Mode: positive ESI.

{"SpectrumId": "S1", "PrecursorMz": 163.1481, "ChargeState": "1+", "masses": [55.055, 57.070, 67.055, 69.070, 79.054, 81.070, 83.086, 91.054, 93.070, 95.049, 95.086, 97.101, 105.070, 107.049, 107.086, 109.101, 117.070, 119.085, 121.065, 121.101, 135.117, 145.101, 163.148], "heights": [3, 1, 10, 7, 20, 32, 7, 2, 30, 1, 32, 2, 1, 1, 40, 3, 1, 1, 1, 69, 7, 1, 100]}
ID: Fragment formulas: 107.086 C8H11+, 95.086 C7H11+. Ion formula C12H19+; adduct and structure open. tR 4.5 min.

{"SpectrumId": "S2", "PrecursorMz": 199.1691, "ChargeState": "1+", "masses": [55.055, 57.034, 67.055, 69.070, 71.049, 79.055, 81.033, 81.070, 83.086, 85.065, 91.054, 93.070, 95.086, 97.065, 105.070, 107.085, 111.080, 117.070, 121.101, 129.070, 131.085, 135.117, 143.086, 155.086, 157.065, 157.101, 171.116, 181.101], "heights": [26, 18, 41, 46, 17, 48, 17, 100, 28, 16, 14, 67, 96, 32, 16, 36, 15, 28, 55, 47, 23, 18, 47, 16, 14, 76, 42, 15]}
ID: Main product ions: 95.086 C7H11+, 93.070 C7H9+, 81.070 C6H9+, 79.055 C6H7+, 69.070 C5H9+, 67.055 C5H7+. Ion formula C12H23O2+; adduct and structure open. tR 4.5 min.

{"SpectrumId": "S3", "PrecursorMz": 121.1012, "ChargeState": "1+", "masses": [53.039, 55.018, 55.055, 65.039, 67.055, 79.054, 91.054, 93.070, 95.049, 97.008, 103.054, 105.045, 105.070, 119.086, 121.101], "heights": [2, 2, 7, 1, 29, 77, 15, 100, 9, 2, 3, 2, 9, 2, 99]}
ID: Fragments: 93.070 C7H9+, 91.054 C7H7+, 79.054 C6H7+, 67.055 C5H7+. Ion formula C9H13+; adduct and structure open. tR 4.5 min.

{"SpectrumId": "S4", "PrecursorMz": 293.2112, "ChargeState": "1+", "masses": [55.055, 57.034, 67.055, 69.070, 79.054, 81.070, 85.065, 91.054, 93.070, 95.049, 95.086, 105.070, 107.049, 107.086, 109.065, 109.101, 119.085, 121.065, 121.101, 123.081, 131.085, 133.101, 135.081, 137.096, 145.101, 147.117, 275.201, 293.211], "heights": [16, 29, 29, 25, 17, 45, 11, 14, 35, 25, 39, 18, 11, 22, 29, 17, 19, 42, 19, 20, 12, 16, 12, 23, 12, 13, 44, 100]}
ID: Ion formula C18H29O3+; adduct and structure open. tR 4.5 min.

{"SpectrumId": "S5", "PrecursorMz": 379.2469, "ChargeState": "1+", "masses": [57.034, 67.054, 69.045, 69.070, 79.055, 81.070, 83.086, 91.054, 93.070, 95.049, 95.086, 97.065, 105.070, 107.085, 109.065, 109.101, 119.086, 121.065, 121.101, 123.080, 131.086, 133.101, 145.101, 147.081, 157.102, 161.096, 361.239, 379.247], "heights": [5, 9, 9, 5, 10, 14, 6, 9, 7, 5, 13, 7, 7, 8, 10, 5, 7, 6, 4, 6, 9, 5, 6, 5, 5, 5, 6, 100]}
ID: Fragment formulas: 109.065 C7H9O+, 95.086 C7H11+, 81.070 C6H9+, 79.055 C6H7+. Ion C22H35O5+, likely [M+H]+ of C22H34O5; structure open. Likely class: Fatty Acyls. tR 4.5 min.

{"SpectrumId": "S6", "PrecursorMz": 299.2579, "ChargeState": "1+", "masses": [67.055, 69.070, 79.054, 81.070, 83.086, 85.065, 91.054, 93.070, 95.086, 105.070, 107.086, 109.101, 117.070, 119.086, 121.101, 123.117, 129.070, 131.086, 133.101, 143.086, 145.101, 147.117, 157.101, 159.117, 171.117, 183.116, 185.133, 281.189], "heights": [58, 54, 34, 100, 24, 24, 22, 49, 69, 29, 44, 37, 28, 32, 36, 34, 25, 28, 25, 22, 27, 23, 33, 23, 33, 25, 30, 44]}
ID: Main product ions: 95.086 C7H11+, 81.070 C6H9+, 67.055 C5H7+. Ion formula C18H35O3+; adduct and structure open. tR 4.5 min.

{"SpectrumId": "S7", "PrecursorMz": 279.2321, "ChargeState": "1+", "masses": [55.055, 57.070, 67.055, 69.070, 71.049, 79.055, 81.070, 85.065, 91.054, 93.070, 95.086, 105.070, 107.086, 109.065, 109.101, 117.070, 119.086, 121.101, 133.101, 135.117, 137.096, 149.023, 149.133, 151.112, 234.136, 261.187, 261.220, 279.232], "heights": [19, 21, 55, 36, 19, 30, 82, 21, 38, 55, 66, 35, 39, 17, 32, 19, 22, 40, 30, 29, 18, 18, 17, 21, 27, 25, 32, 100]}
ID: Assigned ions: 95.086 C7H11+, 93.070 C7H9+, 81.070 C6H9+, 67.055 C5H7+. Level 4: C18H31O2+. tR 4.5 min.

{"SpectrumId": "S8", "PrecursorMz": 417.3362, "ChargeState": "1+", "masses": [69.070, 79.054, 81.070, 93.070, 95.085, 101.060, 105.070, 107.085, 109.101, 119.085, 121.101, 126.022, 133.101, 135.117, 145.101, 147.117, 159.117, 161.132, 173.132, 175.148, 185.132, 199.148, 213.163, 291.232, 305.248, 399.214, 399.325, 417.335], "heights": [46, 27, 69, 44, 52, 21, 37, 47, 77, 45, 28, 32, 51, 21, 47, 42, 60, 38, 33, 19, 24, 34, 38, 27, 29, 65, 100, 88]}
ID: Fragments: 399.325 C27H43O2+, 109.101 C8H13+. Ion formula C27H45O3+; adduct and structure open. Likely class: Steroids and steroid derivatives. tR 4.6 min.

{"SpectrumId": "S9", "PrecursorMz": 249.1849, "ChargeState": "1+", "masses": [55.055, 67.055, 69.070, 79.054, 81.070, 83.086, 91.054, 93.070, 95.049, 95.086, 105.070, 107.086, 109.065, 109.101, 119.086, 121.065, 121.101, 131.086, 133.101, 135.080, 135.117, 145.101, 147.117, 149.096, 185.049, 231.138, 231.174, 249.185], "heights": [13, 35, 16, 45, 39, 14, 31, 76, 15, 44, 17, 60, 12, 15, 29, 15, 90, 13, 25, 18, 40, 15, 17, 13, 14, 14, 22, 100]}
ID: Fragment formulas: 107.086 C8H11+, 93.070 C7H9+, 79.054 C6H7+. Ion formula C16H25O2+; adduct and structure open. tR 4.6 min.

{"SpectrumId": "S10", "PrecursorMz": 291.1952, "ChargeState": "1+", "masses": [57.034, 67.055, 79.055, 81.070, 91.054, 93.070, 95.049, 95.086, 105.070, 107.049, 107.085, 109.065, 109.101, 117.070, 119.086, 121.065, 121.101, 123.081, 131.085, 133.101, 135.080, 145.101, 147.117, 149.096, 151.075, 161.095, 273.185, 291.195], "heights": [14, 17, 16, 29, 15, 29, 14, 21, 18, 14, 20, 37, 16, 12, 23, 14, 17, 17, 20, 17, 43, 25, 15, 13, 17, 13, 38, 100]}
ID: Main product ions: 273.185 C18H25O2+, 135.080 C9H11O+, 109.065 C7H9O+, 93.070 C7H9+. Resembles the [M+H-H2O]+ spectrum of FA 18:3;O2 (m/z 293.2111); the precursor differs by -H2. That gives C18H27O3+. Treat the relationship as a lead only. tR 4.6 min.

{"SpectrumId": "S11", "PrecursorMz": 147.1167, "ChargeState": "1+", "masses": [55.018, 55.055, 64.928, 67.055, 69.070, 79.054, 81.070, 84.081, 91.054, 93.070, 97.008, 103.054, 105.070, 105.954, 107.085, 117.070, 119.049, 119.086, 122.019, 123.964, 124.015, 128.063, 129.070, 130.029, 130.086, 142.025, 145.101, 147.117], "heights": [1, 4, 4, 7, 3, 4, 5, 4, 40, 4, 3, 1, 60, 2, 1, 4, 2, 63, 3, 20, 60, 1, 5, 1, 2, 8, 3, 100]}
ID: Ion formula C11H15+; adduct and structure open. tR 4.6 min.

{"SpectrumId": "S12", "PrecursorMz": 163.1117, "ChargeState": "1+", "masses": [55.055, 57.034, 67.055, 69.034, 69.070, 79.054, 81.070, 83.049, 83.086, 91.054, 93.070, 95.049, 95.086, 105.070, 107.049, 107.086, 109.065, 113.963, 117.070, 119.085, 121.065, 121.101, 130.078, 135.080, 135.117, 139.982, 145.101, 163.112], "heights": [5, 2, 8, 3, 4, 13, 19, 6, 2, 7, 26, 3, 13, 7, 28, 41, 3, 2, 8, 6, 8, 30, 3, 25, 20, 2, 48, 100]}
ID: Peaks explained: 135.080 C9H11O+, 107.086 C8H11+, 107.049 C7H7O+, 93.070 C7H9+. Ion formula C11H15O+; adduct and structure open. tR 4.6 min.

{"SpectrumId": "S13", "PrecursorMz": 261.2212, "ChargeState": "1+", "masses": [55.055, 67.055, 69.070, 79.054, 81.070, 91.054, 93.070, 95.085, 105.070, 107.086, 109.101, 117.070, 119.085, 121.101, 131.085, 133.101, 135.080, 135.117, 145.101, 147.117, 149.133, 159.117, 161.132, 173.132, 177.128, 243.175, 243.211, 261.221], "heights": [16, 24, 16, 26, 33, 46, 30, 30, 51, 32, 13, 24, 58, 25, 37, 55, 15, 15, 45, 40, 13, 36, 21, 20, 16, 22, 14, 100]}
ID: Fragments: 119.085 C9H11+, 105.070 C8H9+. Ion formula C18H29O+; adduct and structure open. tR 4.6 min.

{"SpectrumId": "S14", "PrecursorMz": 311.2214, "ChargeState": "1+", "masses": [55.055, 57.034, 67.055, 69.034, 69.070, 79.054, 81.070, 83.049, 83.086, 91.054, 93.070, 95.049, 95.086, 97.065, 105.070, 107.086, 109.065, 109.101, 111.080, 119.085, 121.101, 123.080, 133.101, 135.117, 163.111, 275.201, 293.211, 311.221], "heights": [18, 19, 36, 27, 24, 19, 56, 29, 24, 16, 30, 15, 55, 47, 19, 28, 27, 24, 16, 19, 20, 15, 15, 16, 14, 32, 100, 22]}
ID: Fragment formulas: 293.211 C18H29O3+, 275.201 C18H27O2+, 97.065 C6H9O+, 95.086 C7H11+, 81.070 C6H9+, 67.055 C5H7+. Ion formula C18H31O4+; adduct and structure open. tR 4.7 min.

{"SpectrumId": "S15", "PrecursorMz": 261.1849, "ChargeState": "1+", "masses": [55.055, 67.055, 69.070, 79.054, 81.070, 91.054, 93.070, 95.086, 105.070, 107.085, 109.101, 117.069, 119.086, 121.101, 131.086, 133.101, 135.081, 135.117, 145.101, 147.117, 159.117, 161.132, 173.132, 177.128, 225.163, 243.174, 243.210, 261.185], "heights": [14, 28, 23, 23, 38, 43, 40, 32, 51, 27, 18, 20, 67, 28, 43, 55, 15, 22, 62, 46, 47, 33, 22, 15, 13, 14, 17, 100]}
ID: Fragments: 119.086 C9H11+, 105.070 C8H9+. Ion formula C17H25O2+; adduct and structure open. tR 4.7 min.

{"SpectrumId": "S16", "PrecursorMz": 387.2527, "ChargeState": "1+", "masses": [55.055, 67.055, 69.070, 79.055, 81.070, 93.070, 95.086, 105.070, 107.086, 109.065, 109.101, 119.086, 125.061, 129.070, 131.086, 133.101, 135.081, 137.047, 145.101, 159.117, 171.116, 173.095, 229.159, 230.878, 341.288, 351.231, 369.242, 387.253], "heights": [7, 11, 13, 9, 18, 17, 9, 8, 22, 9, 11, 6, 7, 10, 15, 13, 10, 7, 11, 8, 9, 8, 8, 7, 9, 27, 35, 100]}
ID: Ion formula C24H35O4+; adduct and structure open. tR 4.7 min.

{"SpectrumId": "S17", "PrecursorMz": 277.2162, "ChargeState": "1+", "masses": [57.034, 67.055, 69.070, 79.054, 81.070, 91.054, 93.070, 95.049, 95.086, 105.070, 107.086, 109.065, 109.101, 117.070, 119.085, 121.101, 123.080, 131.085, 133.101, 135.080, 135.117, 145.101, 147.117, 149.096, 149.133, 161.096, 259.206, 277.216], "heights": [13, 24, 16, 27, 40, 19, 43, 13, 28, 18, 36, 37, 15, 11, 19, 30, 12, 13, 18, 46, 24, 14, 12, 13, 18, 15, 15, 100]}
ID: Fragment formulas: 135.080 C9H11O+, 109.065 C7H9O+, 107.086 C8H11+, 95.086 C7H11+, 93.070 C7H9+, 81.070 C6H9+. Ion formula C18H29O2+; adduct and structure open. tR 4.7 min.

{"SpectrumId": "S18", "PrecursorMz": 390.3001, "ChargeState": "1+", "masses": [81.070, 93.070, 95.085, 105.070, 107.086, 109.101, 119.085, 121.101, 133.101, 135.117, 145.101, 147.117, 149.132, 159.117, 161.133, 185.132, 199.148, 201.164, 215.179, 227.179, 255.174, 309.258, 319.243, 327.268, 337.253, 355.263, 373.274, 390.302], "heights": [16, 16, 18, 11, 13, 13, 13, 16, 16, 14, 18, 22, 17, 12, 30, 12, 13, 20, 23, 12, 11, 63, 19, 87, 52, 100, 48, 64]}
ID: Main product ions: 355.263 C24H35O2+, 337.253 C24H33O+, 327.268 C23H35O+, 309.258 C23H33+. Ion formula C24H40NO3+; adduct and structure open. Likely class: Steroids and steroid derivatives. tR 4.7 min.

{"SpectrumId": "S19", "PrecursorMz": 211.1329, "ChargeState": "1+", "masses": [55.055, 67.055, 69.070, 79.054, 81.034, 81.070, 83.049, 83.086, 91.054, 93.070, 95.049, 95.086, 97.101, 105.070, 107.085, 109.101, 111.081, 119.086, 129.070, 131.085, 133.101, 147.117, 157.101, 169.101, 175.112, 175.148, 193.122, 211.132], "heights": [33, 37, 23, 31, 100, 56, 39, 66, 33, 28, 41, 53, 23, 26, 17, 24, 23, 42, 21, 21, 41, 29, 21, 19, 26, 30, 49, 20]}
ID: Assigned ions: 95.086 C7H11+, 83.086 C6H11+, 81.070 C6H9+, 81.034 C5H5O+. Ion formula C12H19O3+; adduct and structure open. tR 4.7 min.
Ranked candidates for C12H18O3 [M+H]+: 2-furan-octanoic acid, O=C(O)CCCCCCCc1ccco1, p=35%; something else, p=65%

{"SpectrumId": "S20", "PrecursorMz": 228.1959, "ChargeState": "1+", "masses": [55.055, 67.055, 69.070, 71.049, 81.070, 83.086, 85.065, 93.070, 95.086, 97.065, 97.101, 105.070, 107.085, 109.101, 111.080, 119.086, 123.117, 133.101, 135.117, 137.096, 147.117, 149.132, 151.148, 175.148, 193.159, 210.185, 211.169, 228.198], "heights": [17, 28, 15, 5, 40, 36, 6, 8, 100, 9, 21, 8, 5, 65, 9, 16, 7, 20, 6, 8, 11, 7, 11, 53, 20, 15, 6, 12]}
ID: Fragments: 175.148 C13H19+, 109.101 C8H13+, 95.086 C7H11+, 83.086 C6H11+, 81.070 C6H9+, 67.055 C5H7+. Ion formula C13H26NO2+; adduct and structure open. Likely class: Fatty Acyls. tR 4.7 min.

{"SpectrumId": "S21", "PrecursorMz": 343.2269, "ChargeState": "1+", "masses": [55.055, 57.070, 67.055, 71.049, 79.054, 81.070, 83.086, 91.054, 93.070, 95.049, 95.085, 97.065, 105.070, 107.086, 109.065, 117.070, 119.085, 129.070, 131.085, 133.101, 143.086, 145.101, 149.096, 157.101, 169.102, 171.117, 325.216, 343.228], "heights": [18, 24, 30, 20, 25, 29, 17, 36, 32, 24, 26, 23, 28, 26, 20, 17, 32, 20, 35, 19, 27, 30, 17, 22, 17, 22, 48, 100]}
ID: Fragment formulas: 325.216 C22H29O2+, 119.085 C9H11+, 93.070 C7H9+, 91.054 C7H7+. Ion formula C22H31O3+; adduct and structure open. tR 4.7 min.

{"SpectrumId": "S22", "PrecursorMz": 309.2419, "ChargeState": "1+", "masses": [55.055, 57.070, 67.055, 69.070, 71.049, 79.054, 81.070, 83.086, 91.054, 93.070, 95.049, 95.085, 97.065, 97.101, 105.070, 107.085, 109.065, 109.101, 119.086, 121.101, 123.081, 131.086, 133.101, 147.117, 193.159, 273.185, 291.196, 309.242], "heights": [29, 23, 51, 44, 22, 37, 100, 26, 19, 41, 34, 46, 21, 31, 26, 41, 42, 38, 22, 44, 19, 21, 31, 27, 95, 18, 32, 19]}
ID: Fragment formulas: 109.065 C7H9O+, 107.085 C8H11+, 95.085 C7H11+, 81.070 C6H9+, 69.070 C5H9+, 67.055 C5H7+. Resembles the [M+H]+ spectrum of FA 18:2;O (m/z 297.2424); the precursor differs by +C. That gives C19H32O3 ([M+H]+). The scaffold is a hypothesis. tR 4.7 min.

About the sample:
Source given for the study: environmental samples
Instrument: Q Exactive
Method: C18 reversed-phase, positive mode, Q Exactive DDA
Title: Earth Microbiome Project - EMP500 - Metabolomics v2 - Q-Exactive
